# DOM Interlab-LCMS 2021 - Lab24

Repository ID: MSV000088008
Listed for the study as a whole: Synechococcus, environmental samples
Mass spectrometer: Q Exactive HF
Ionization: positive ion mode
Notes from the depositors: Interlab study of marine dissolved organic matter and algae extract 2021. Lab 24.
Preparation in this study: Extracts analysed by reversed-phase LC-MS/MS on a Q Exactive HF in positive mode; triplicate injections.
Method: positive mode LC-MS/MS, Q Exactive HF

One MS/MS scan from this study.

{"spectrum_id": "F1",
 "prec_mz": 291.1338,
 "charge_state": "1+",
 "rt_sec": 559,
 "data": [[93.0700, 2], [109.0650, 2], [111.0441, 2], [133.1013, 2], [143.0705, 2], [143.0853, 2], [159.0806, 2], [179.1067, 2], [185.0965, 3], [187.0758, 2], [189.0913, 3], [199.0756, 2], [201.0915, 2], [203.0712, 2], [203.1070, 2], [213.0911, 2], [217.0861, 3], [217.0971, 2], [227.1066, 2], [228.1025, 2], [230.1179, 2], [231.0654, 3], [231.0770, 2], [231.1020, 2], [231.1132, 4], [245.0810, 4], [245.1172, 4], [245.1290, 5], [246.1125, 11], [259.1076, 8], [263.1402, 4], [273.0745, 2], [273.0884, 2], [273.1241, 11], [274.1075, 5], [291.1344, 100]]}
Ion formula C15H19N2O4+; adduct and structure open. Confidence 0.99.
Peaks:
93.0700 = C7H9+
109.0650 = C7H9O+
111.0441 = C6H7O2+
133.1013 = C10H13+
143.0705 = C7H11O3+
143.0853 = C11H11+
159.0806 = C11H11O+
179.1067 = C11H15O2+
185.0965 = C13H13O+
187.0758 = C12H11O2+
189.0913 = C12H13O2+
199.0756 = C13H11O2+
201.0915 = C13H13O2+
203.0712 = C12H11O3+
203.1070 = C13H15O2+
213.0911 = C14H13O2+
217.0861 = C13H13O3+
217.0971 = C12H13N2O2+
228.1025 = C14H14NO2+
230.1179 = C14H16NO2+
231.0654 = C13H11O4+
231.0770 = C12H11N2O3+
231.1020 = C14H15O3+
231.1132 = C13H15N2O2+
245.0810 = C14H13O4+
245.1290 = C14H17N2O2+
246.1125 = C14H16NO3+
259.1076 = C14H15N2O3+
273.1241 = C15H17N2O3+
274.1075 = C15H16NO4+
291.1344 = C15H19N2O4+ (precursor)
